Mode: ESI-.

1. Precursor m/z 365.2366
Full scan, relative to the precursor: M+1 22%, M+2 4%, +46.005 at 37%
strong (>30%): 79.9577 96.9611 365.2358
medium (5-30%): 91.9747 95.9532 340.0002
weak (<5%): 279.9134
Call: Likely formula C18H38O5S ([M-H]-, ion C18H37O5S-). Class: Organic sulfuric acids and derivatives. (p = 0.97). Observed at 51 s. Collision energy 53.
Ranked candidates for C18H38O5S [M-H]-: 2-hexadecoxyethyl hydrogen sulfate, CCCCCCCCCCCCCCCCOCCOS(=O)(=O)O 48%; something else 52%
Assigned peaks: 96.9611 HO4S-; 365.2358 precursor

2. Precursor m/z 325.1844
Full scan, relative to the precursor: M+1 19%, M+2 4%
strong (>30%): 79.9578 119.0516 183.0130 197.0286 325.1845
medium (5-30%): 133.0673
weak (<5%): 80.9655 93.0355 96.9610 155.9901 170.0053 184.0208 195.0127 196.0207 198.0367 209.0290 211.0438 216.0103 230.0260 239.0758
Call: Likely formula C18H30O3S ([M-H]-, ion C18H29O3S-). Class: Benzene and substituted derivatives. (p = 0.97). Observed at 58 s. Collision energy 53.
Ranked candidates for C18H30O3S [M-H]-: 4-dodecan-3-ylbenzenesulfonic acid, CCCCCCCCCC(CC)c1ccc(S(=O)(=O)O)cc1 13%; something else 87%
Assigned peaks: 119.0516 C8H7O-; 133.0673 C9H9O-; 183.0130 C8H7O3S-; 197.0286 C9H9O3S-; 325.1845 precursor

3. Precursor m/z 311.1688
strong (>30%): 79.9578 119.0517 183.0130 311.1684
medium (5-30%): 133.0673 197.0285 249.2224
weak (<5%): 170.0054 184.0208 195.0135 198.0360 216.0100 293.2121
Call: Likely formula C17H28O3S ([M-H]-, ion C17H27O3S-). Class: Benzene and substituted derivatives. (p = 0.95). Observed at 58 s. Collision energy 53.
Ranked candidates for C17H28O3S [M-H]-: 4-undecan-3-ylbenzenesulfonic acid, CCCCCCCCC(CC)c1ccc(S(=O)(=O)O)cc1 13%; 4-undecan-6-ylbenzenesulfonic acid, CCCCCC(CCCCC)c1ccc(S(=O)(=O)O)cc1 11%; C11-LAS, CCCCCCC(CCCC)c1ccc(S(=O)(=O)O)cc1 7%; 4-undecan-2-ylbenzenesulfonic acid, CCCCCCCCCC(C)c1ccc(S(=O)(=O)O)cc1 7%; something else 62%
Assigned peaks: 133.0673 C9H9O-; 183.0130 C8H7O3S-; 197.0285 C9H9O3S-; 311.1684 precursor

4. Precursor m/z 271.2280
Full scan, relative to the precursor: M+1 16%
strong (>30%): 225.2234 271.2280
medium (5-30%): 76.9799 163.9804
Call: Ion formula C16H31O3-; adduct and structure open. Class: Fatty Acyls. (p = 1.00). Observed at 79 s. Collision energy 53.
Assigned peaks: 225.2234 C15H29O- (CH2O2 lost); 271.2280 precursor

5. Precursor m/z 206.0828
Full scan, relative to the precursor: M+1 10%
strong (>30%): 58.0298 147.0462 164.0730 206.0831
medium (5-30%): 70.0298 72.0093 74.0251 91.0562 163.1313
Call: Neutral formula C11H13NO3 ([M-H]-); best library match N-acetylphenylalanine, SMILES CC(=O)NC(Cc1ccccc1)C(=O)O. A positional isomer or stereoisomer could give the same spectrum. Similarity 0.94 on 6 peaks. Observed at 86 s. Collision energy 53.
Assigned peaks: 58.0298 C2H4NO-; 70.0298 C3H4NO-; 72.0093 C2H2NO2-; 91.0562 C7H7- (*Cc1ccccc1); 147.0462 C9H7O2- (*C(Cc1ccccc1)C(=O)O); 164.0730 C9H10NO2- (C2H2O lost); 206.0831 precursor

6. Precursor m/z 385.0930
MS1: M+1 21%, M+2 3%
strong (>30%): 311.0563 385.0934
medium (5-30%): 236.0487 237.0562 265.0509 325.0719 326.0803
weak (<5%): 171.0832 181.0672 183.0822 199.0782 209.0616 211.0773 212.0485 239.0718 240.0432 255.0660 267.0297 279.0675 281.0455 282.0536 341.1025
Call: Ion formula C20H17O8-; adduct and structure open. (p = 0.94). Observed at 89 s. Collision energy 53.
Assigned peaks: 183.0822 C13H11O-; 209.0616 C14H9O2-; 237.0562 C15H9O3-; 265.0509 C16H9O4-; 311.0563 C17H11O6- (C3H6O2 lost); 325.0719 C18H13O6- (C2H4O2 lost); 385.0934 precursor

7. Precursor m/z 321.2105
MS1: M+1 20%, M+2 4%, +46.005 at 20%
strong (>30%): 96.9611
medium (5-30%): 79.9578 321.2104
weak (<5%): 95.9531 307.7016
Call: Likely formula C16H34O4S ([M-H]-, ion C16H33O4S-). Class: Organic sulfuric acids and derivatives. (p = 0.98). Observed at 90 s. Collision energy 53.
Ranked candidates for C16H34O4S [M-H]-: Hexadecyl sulfate, CCCCCCCCCCCCCCCCOS(=O)(=O)O 5%; 2-hexyldecyl hydrogen sulfate, CCCCCCCCC(CCCCCC)COS(=O)(=O)O 5%; something else 90%
Assigned peaks: 96.9611 HO4S-; 321.2104 precursor

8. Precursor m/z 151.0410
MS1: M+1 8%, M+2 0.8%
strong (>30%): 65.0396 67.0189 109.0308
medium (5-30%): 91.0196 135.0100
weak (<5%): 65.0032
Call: Ion formula C8H7O3-; adduct and structure open. (p = 0.92). Observed at 95 s. Collision energy 53.
Assigned peaks: 65.0396 C5H5- (C3H2O3 lost); 67.0189 C4H3O- (C4H4O2 lost); 109.0308 C6H5O2- (C2H2O lost)

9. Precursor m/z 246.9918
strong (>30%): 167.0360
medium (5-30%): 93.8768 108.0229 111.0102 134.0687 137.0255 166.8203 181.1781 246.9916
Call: Likely formula C8H8O7S ([M-H]-, ion C8H7O7S-). Class: Benzene and substituted derivatives. (p = 0.94). Observed at 98 s. Collision energy 53.
Ranked candidates for C8H8O7S [M-H]-: COC(=O)c1ccc(O)c(OS(=O)(=O)O)c1 (in silico) 12%; COC(=O)c1ccc(OS(=O)(=O)O)c(O)c1 (in silico) 9%; something else 79%
Assigned peaks: 108.0229 C6H4O2-•; 137.0255 C7H5O3-; 167.0360 C8H7O4- (SO3 lost); 246.9916 precursor

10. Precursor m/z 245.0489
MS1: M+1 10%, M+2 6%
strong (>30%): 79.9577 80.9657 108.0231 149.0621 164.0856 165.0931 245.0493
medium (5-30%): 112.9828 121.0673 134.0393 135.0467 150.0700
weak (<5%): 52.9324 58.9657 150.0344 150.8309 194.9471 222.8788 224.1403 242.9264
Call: Likely formula C10H14O5S ([M-H]-, ion C10H13O5S-). (p = 0.97). Observed at 102 s. Collision energy 53.
Ranked candidates for C10H14O5S [M-H]-: (3-tert-butyl-4-hydroxyphenyl) hydrogen sulfate, CC(C)(C)c1cc(OS(=O)(=O)O)ccc1O 16%; (2-tert-butyl-4-hydroxyphenyl) hydrogen sulfate, CC(C)(C)c1cc(O)ccc1OS(=O)(=O)O (in silico) 7%; something else 77%
Assigned peaks: 80.9657 HO3S-; 121.0673 C8H9O-; 149.0621 C9H9O2- (CH4O3S lost); 150.0700 C9H10O2-•; 164.0856 C10H12O2-•; 165.0931 C10H13O2- (SO3 lost); 245.0493 precursor

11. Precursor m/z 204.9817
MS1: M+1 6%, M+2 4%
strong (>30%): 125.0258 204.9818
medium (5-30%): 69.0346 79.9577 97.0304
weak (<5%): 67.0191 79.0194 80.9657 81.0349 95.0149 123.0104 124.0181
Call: Ion formula probably C6H5O6S-. (p = 0.80). Observed at 105 s. Collision energy 53.
Ranked candidates for C6H6O6S [M-H]-: 3-Hydroxy-2-methyl-4-pyrone sulfate, Cc1occc(=O)c1OS(=O)(=O)O 30%; something else 70%
Assigned peaks: 69.0346 C4H5O-; 97.0304 C5H5O2-; 125.0258 C6H5O3- (SO3 lost); 204.9818 precursor

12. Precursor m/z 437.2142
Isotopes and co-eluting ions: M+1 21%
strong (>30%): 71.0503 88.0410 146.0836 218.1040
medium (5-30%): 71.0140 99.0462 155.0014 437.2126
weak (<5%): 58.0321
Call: Ion formula C18H33N2O10-; adduct and structure open. Class: Organooxygen compounds. (p = 1.00). Observed at 106 s. Collision energy 53.
Assigned peaks: 71.0140 C3H3O2-; 71.0503 C4H7O-; 88.0410 C3H6NO2-; 99.0462 C5H7O2-; 146.0836 C6H12NO3-; 218.1040 C9H16NO5-; 437.2126 precursor

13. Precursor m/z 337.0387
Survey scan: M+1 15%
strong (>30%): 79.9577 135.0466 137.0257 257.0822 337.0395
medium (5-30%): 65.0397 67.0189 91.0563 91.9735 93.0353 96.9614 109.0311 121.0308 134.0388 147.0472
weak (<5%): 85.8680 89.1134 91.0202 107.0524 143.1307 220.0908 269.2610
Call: Likely formula C15H14O7S ([M-H]-, ion C15H13O7S-). (p = 0.94). Observed at 109 s. Collision energy 53.
Assigned peaks: 65.0397 C5H5-; 67.0189 C4H3O-; 91.0563 C7H7-; 93.0353 C6H5O-; 96.9614 HO4S-; 121.0308 C7H5O2-; 135.0466 C8H7O2-; 137.0257 C7H5O3-; 257.0822 C15H13O4- (SO3 lost); 337.0395 precursor

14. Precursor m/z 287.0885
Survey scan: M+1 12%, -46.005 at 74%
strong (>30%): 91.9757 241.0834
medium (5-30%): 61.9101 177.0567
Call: Ion formula C11H15N2O7-; adduct and structure open. (p = 0.92). Observed at 115 s. Collision energy 53.
Assigned peaks: 177.0567 C10H9O3-; 241.0834 C10H13N2O5- (CH2O2 lost)

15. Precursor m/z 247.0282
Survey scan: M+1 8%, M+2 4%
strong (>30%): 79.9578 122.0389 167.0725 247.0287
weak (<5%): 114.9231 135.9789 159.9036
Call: Likely formula C9H12O6S ([M-H]-, ion C9H11O6S-). (p = 0.97). Observed at 122 s. Collision energy 53.
Ranked candidates for C9H12O6S [M-H]-: Homovanillyl alcohol sulfate, COc1cc(CCO)ccc1OS(=O)(=O)O 10%; something else 90%
Assigned peaks: 167.0725 C9H11O3- (SO3 lost); 247.0287 precursor

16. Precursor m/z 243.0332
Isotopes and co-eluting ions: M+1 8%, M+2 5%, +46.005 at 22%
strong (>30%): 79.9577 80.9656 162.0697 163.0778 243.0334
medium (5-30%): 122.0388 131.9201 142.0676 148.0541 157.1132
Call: Likely formula C10H12O5S ([M-H]-, ion C10H11O5S-). Class: Organic sulfuric acids and derivatives. (p = 0.98). Observed at 122 s. Collision energy 53.
Assigned peaks: 80.9656 HO3S-; 148.0541 C9H8O2-•; 162.0697 C10H10O2-•; 163.0778 C10H11O2- (SO3 lost); 243.0334 precursor

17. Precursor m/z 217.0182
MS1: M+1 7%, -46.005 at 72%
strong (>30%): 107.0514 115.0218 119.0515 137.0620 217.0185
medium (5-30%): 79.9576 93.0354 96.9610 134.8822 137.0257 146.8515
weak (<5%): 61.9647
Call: Ion formula C8H9O5S-; adduct and structure open. (p = 0.97). Observed at 142 s. Collision energy 53.
Assigned peaks: 93.0354 C6H5O-; 96.9610 HO4S-; 107.0514 C7H7O-; 115.0218 C5H7OS-; 119.0515 C8H7O- (H2O4S lost); 137.0257 C7H5O3- (CH4O2S lost); 137.0620 C8H9O2- (SO3 lost); 217.0185 precursor

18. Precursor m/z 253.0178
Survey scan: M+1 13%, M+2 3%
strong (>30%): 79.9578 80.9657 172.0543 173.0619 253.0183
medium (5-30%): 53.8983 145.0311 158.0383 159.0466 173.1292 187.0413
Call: Likely formula C11H10O5S ([M-H]-, ion C11H9O5S-). (p = 0.99). Observed at 148 s. Collision energy 53.
Ranked candidates for C11H10O5S [M-H]-: Cc1cc(OS(=O)(=O)O)c2ccccc2c1O (in silico) 15%; 1,4-dihydroxy-3-methylnaphthalene-2-sulfonic acid, Cc1c(S(=O)(=O)O)c(O)c2ccccc2c1O 6%; menadione sulfonic acid, CC1(S(=O)(=O)O)CC(=O)c2ccccc2C1=O 4%; (4-hydroxy-2-methylnaphthalen-1-yl) hydrogen sulfate, Cc1cc(O)c2ccccc2c1OS(=O)(=O)O (in silico) 3%; something else 72%
Assigned peaks: 80.9657 HO3S-; 158.0383 C10H6O2-•; 159.0466 C10H7O2- (CH2O3S lost); 172.0543 C11H8O2-•; 173.0619 C11H9O2- (SO3 lost); 187.0413 C11H7O3- (H2O2S lost); 253.0183 precursor

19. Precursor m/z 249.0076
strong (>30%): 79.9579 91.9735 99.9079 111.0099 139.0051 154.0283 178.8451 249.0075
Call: Likely formula C8H10O7S ([M-H]-, ion C8H9O7S-). (p = 0.92). Observed at 154 s. Collision energy 53.
Assigned peaks: 111.0099 C5H3O3-; 154.0283 C7H6O4-•; 249.0075 precursor

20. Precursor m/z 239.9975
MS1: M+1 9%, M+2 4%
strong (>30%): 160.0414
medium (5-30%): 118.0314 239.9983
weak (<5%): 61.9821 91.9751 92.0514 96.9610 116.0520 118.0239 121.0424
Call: Likely formula C9H7NO5S ([M-H]-, ion C9H6NO5S-). (p = 0.96). Observed at 174 s. Collision energy 53.
Assigned peaks: 116.0520 C8H6N-; 160.0414 C9H6NO2- (SO3 lost); 239.9983 precursor

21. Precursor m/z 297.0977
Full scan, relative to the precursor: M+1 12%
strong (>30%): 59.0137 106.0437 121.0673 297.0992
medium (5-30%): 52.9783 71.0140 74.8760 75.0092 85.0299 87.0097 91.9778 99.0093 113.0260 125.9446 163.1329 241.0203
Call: Likely formula C14H18O7 ([M-H]-, ion C14H17O7-). Class: Organooxygen compounds. (p = 0.96). Observed at 194 s. Collision energy 53.
Ranked candidates for C14H18O7 [M-H]-: 4-ethylphenol glucuronide, CCc1ccc(OC2OC(C(=O)O)C(O)C(O)C2O)cc1 17%; 6-(3-ethylphenoxy)-3,4,5-trihydroxyoxane-2-carboxylic acid, CCc1cccc(OC2OC(C(=O)O)C(O)C(O)C2O)c1 5%; CCc1ccccc1OC1OC(C(=O)O)C(O)C(O)C1O (in silico) 3%; something else 75%
Assigned peaks: 59.0137 C2H3O2-; 71.0140 C3H3O2-; 75.0092 C2H3O3-; 85.0299 C4H5O2-; 87.0097 C3H3O3-; 99.0093 C4H3O3-; 106.0437 C7H6O-•; 121.0673 C8H9O-; 297.0992 precursor

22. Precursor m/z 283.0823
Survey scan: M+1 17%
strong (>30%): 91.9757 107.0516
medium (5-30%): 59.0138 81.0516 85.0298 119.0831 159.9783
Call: Ion formula C13H15O7-; adduct and structure open. (p = 0.95). Observed at 246 s. Collision energy 53.
Ranked candidates for C13H16O7 [M-H]-: P-cresol glucuronide, Cc1ccc(OC2OC(C(=O)O)C(O)C(O)C2O)cc1 12%; something else 88%
Assigned peaks: 59.0138 C2H3O2-; 85.0298 C4H5O2-; 107.0516 C7H7O-

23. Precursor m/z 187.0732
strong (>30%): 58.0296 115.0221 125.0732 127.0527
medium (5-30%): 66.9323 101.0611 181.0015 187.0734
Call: Ion formula C7H11N2O4-; adduct and structure open. (p = 0.92). Observed at 298 s. Collision energy 53.
Assigned peaks: 58.0296 C2H4NO-; 101.0611 C5H9O2- (C2H2N2O2 lost); 125.0732 C6H9N2O- (CH2O3 lost); 127.0527 C5H7N2O2- (C2H4O2 lost); 187.0734 precursor

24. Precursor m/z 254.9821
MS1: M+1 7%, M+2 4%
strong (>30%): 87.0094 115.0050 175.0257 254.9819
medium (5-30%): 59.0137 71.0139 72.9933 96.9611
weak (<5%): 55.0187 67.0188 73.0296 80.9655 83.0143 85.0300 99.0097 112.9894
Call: Likely formula C6H8O9S ([M-H]-, ion C6H7O9S-). (p = 0.98). Observed at 305 s. Collision energy 53.
Ranked candidates for C6H8O9S [M-H]-: ascorbic acid 2-sulfate, O=C1OC(C(O)CO)C(O)=C1OS(=O)(=O)O 43%; Ascorbic acid 3-sulfate, O=C1OC(C(O)CO)C(OS(=O)(=O)O)=C1O 20%; something else 37%
Assigned peaks: 59.0137 C2H3O2-; 71.0139 C3H3O2-; 72.9933 C2HO3-; 87.0094 C3H3O3-; 96.9611 HO4S-; 115.0050 C4H3O4-; 175.0257 C6H7O6- (SO3 lost); 254.9819 precursor

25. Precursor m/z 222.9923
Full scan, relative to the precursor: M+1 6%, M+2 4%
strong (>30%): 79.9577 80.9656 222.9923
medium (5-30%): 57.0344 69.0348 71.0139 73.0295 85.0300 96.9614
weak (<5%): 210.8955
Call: Likely formula C6H8O7S ([M-H]-, ion C6H7O7S-). (p = 0.98). Observed at 342 s. Collision energy 53.
Assigned peaks: 57.0344 C3H5O-; 69.0348 C4H5O-; 71.0139 C3H3O2-; 73.0295 C3H5O2-; 80.9656 HO3S-; 85.0300 C4H5O2-; 96.9614 HO4S-; 222.9923 precursor

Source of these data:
Source: Rattus norvegicus
Mass spectrometer: Thermo Q Exactive Orbitrap
Sample metadata: time: 3 weeks treatment; dose: 15 mg/kg/day; material: serum; health: chronic social isolation (depression model); treatment: fluoxetine; group: Chronic social isolation
Dataset: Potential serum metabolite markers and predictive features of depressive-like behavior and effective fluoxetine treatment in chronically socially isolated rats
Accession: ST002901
